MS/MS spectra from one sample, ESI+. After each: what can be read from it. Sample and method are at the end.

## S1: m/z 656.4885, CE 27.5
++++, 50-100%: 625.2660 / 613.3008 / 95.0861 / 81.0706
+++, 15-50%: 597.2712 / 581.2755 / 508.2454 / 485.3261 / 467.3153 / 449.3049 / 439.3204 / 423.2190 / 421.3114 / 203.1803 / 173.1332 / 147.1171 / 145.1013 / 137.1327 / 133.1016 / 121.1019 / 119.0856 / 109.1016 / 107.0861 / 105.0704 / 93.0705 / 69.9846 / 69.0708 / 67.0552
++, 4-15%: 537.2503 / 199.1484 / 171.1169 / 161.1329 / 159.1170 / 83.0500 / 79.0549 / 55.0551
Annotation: C40H66NO6+; most likely C40H62O6 as [M+NH4]+. No structure assigned. Likely class: Prenol lipids.
Annotated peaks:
  m/z 55.0551 C4H7+
  m/z 67.0552 C5H7+
  m/z 69.0708 C5H9+
  m/z 79.0549 C6H7+
  m/z 81.0706 C6H9+
  m/z 83.0500 C5H7O+
  m/z 93.0705 C7H9+
  m/z 95.0861 C7H11+
  m/z 105.0704 C8H9+
  m/z 107.0861 C8H11+
  m/z 109.1016 C8H13+
  m/z 119.0856 C9H11+
  m/z 121.1019 C9H13+
  m/z 133.1016 C10H13+
  m/z 137.1327 C10H17+
  m/z 145.1013 C11H13+
  m/z 147.1171 C11H15+
  m/z 159.1170 C12H15+
  m/z 161.1329 C12H17+
  m/z 171.1169 C13H15+
  m/z 173.1332 C13H17+
  m/z 199.1484 C15H19+
  m/z 203.1803 C15H23+
  m/z 421.3114 C29H41O2+
  m/z 439.3204 C29H43O3+
  m/z 467.3153 C30H43O4+
  m/z 485.3261 C30H45O5+

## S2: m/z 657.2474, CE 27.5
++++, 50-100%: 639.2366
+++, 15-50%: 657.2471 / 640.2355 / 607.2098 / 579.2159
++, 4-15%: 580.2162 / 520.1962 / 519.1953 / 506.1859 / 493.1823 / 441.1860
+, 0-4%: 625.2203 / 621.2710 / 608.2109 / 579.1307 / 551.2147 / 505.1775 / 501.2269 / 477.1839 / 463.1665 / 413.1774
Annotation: No confident match or formula.

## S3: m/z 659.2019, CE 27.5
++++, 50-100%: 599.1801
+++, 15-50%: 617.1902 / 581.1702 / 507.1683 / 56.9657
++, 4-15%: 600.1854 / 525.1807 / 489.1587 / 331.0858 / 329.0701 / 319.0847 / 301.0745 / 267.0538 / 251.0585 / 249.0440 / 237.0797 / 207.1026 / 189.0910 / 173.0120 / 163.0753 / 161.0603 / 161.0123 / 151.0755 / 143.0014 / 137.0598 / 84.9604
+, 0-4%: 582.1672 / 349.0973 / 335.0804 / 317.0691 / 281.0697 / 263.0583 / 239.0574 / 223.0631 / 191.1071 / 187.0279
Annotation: Unknown.

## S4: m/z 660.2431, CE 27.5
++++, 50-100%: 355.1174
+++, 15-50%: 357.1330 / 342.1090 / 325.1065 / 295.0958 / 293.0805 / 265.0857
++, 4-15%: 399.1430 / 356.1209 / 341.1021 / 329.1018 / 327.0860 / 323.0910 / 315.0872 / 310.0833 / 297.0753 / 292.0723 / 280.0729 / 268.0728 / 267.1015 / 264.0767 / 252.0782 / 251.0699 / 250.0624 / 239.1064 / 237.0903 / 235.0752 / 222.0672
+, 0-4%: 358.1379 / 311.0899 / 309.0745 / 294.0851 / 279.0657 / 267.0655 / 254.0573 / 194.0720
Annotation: Not annotated.

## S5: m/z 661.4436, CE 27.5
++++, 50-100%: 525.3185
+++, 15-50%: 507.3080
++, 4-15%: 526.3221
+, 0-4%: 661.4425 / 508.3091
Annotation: No confident match or formula.

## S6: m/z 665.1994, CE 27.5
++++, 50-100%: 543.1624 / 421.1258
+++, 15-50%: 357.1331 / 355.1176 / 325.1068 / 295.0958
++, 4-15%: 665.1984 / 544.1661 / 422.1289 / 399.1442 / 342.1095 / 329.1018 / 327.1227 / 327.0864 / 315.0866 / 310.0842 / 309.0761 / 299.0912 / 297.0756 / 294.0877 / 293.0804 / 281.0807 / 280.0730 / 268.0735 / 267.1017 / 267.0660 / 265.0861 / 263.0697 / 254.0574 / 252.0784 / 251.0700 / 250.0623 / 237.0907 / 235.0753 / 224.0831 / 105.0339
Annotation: No confident match or formula.

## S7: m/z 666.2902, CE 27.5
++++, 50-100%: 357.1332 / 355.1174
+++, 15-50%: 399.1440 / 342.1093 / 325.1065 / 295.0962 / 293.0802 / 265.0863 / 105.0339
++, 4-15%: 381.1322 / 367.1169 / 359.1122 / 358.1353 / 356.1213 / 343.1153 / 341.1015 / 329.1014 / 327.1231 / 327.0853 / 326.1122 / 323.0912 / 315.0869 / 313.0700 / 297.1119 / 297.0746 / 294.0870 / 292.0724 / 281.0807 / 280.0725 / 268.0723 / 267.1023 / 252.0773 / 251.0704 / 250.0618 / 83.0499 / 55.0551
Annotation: Unassigned.

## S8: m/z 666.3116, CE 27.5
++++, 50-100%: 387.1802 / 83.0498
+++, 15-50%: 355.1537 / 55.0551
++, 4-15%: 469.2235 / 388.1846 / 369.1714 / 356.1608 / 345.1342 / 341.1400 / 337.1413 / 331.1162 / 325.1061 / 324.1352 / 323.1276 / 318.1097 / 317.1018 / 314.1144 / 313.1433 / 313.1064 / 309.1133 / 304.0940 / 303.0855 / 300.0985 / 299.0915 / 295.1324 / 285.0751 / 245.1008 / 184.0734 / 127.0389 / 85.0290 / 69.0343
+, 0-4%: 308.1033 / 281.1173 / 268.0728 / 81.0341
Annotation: C33H48NO13+; most likely C33H44O13 as [M+NH4]+. No structure assigned. Likely class: Tannins.
Annotated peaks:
  m/z 55.0551 C4H7+
  m/z 69.0343 C4H5O+
  m/z 83.0498 C5H7O+
  m/z 85.0290 C4H5O2+
  m/z 127.0389 C6H7O3+
  m/z 299.0915 C17H15O5+
  m/z 309.1133 C19H17O4+
  m/z 313.1433 C19H21O4+
  m/z 317.1018 C17H17O6+
  m/z 318.1097 C17H18O6+•
  m/z 323.1276 C20H19O4+
  m/z 341.1400 C20H21O5+
  m/z 345.1342 C19H21O6+
  m/z 355.1537 C21H23O5+
  m/z 369.1714 C22H25O5+
  m/z 387.1802 C22H27O6+
  m/z 469.2235 C27H33O7+

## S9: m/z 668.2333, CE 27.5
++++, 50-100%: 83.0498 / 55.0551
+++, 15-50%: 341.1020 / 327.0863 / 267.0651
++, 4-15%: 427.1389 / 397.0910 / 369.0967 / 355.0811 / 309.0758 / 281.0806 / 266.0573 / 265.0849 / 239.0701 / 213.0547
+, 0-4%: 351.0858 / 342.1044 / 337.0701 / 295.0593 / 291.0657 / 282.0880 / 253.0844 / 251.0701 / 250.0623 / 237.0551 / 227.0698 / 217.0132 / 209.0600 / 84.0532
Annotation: C34H38NO13+; most likely C34H34O13 as [M+NH4]+. No structure assigned.
Annotated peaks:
  m/z 55.0551 C4H7+
  m/z 83.0498 C5H7O+
  m/z 213.0547 C13H9O3+
  m/z 239.0701 C15H11O3+
  m/z 267.0651 C16H11O4+
  m/z 281.0806 C17H13O4+
  m/z 309.0758 C18H13O5+
  m/z 327.0863 C18H15O6+
  m/z 341.1020 C19H17O6+
  m/z 355.0811 C19H15O7+
  m/z 369.0967 C20H17O7+
  m/z 427.1389 C23H23O8+

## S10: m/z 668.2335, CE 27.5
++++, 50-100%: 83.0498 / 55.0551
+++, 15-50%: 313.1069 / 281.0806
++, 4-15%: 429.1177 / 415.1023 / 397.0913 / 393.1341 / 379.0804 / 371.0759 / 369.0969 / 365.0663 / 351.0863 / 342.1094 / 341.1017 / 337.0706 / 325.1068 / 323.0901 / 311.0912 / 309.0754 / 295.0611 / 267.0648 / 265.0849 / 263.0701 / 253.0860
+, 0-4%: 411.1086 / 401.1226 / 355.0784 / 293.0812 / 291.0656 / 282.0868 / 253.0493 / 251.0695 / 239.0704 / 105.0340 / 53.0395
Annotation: C34H38NO13+; most likely C34H34O13 as [M+NH4]+. No structure assigned.
Annotated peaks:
  m/z 55.0551 C4H7+
  m/z 83.0498 C5H7O+
  m/z 253.0860 C16H13O3+
  m/z 263.0701 C17H11O3+
  m/z 267.0648 C16H11O4+
  m/z 281.0806 C17H13O4+
  m/z 295.0611 C17H11O5+
  m/z 309.0754 C18H13O5+
  m/z 311.0912 C18H15O5+
  m/z 313.1069 C18H17O5+
  m/z 325.1068 C19H17O5+
  m/z 337.0706 C19H13O6+
  m/z 341.1017 C19H17O6+
  m/z 351.0863 C20H15O6+
  m/z 365.0663 C20H13O7+
  m/z 369.0969 C20H17O7+
  m/z 371.0759 C19H15O8+
  m/z 393.1341 C23H21O6+
  m/z 397.0913 C21H17O8+
  m/z 415.1023 C21H19O9+
  m/z 429.1177 C22H21O9+

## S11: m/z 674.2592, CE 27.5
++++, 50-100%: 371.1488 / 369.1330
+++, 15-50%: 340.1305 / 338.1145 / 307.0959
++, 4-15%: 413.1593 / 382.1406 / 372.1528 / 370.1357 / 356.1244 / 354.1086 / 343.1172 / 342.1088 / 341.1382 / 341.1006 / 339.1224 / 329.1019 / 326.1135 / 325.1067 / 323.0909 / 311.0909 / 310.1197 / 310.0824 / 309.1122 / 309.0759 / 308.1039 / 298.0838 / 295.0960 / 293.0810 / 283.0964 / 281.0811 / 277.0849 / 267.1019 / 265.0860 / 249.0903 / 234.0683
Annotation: No annotation.

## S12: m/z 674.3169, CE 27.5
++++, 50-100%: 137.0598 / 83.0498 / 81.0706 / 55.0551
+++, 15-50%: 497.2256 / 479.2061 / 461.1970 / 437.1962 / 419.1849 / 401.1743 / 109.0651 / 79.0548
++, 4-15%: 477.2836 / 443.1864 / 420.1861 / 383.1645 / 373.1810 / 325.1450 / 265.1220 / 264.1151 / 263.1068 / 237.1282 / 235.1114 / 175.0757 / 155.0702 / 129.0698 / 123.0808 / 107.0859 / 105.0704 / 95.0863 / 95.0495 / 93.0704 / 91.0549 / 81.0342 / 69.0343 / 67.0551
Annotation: C35H48NO12+; most likely C35H44O12 as [M+NH4]+. No structure assigned.
Annotated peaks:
  m/z 55.0551 C4H7+
  m/z 67.0551 C5H7+
  m/z 69.0343 C4H5O+
  m/z 79.0548 C6H7+
  m/z 81.0342 C5H5O+
  m/z 81.0706 C6H9+
  m/z 83.0498 C5H7O+
  m/z 91.0549 C7H7+
  m/z 93.0704 C7H9+
  m/z 95.0495 C6H7O+
  m/z 95.0863 C7H11+
  m/z 105.0704 C8H9+
  m/z 107.0859 C8H11+
  m/z 109.0651 C7H9O+
  m/z 123.0808 C8H11O+
  m/z 129.0698 C10H9+
  m/z 137.0598 C8H9O2+
  m/z 155.0702 C8H11O3+
  m/z 175.0757 C11H11O2+
  m/z 235.1114 C17H15O+
  m/z 237.1282 C17H17O+
  m/z 263.1068 C18H15O2+
  m/z 265.1220 C18H17O2+
  m/z 325.1450 C20H21O4+
  m/z 373.1810 C25H25O3+
  m/z 419.1849 C26H27O5+
  m/z 437.1962 C26H29O6+
  m/z 479.2061 C28H31O7+
  m/z 497.2256 C24H35NO10+•

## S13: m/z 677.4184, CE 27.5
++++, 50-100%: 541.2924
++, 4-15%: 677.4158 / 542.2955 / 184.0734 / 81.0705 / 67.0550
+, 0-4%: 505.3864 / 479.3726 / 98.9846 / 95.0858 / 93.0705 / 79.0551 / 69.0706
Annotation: Unknown.

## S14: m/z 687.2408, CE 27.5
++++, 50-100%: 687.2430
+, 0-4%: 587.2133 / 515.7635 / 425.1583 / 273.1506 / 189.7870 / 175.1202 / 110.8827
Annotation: No confident match or formula.

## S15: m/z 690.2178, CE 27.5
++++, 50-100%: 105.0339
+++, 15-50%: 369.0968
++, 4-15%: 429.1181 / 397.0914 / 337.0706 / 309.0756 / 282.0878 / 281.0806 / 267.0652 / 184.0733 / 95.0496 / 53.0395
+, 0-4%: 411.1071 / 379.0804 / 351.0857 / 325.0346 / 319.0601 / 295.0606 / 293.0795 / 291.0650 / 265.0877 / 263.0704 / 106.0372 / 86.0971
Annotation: No annotation.

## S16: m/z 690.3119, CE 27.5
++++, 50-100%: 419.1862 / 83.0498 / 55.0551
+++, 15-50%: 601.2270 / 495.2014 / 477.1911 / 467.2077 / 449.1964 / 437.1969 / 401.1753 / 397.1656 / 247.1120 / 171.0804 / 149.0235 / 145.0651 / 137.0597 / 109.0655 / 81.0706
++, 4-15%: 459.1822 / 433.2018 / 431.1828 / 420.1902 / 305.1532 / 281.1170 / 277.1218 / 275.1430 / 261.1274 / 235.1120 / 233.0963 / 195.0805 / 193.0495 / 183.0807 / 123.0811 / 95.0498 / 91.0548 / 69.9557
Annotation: C35H48NO13+; most likely C35H44O13 as [M+NH4]+. No structure assigned.
Annotated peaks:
  m/z 55.0551 C4H7+
  m/z 81.0706 C6H9+
  m/z 83.0498 C5H7O+
  m/z 91.0548 C7H7+
  m/z 95.0498 C6H7O+
  m/z 109.0655 C7H9O+
  m/z 123.0811 C8H11O+
  m/z 137.0597 C8H9O2+
  m/z 145.0651 C10H9O+
  m/z 149.0235 C8H5O3+
  m/z 171.0804 C12H11O+
  m/z 183.0807 C13H11O+
  m/z 193.0495 C10H9O4+
  m/z 195.0805 C14H11O+
  m/z 233.0963 C17H13O+
  m/z 235.1120 C17H15O+
  m/z 247.1120 C18H15O+
  m/z 261.1274 C19H17O+
  m/z 275.1430 C20H19O+
  m/z 277.1218 C19H17O2+
  m/z 281.1170 C18H17O3+
  m/z 305.1532 C21H21O2+
  m/z 397.1656 C23H25O6+
  m/z 419.1862 C26H27O5+
  m/z 433.2018 C27H29O5+
  m/z 437.1969 C26H29O6+
  m/z 449.1964 C27H29O6+
  m/z 467.2077 C27H31O7+
  m/z 495.2014 C28H31O8+

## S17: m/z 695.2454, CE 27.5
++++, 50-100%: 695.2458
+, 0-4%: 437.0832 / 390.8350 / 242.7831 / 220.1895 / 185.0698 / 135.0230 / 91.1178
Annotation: Not annotated.

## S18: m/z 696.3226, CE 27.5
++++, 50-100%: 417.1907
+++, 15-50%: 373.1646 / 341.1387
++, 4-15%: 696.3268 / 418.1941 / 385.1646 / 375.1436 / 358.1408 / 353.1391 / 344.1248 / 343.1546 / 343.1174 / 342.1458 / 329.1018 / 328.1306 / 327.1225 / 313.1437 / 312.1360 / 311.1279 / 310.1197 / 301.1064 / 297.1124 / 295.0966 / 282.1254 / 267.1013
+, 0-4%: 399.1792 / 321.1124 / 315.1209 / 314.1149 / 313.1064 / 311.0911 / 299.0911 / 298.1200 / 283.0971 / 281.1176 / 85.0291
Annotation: C34H50NO14+; most likely C34H46O14 as [M+NH4]+. No structure assigned.
Annotated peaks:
  m/z 267.1013 C17H15O3+
  m/z 295.0966 C18H15O4+
  m/z 297.1124 C18H17O4+
  m/z 311.1279 C19H19O4+
  m/z 313.1437 C19H21O4+
  m/z 327.1225 C19H19O5+
  m/z 329.1018 C18H17O6+
  m/z 341.1387 C20H21O5+
  m/z 342.1458 C20H22O5+•
  m/z 343.1174 C19H19O6+
  m/z 343.1546 C20H23O5+
  m/z 353.1391 C21H21O5+
  m/z 358.1408 C20H22O6+•
  m/z 373.1646 C21H25O6+
  m/z 375.1436 C20H23O7+
  m/z 385.1646 C22H25O6+
  m/z 417.1907 C23H29O7+
  m/z 696.3268 C34H50NO14+ precursor

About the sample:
Organism listed for the study: Schisandra chinensis
Instrument: Q Exactive
Project: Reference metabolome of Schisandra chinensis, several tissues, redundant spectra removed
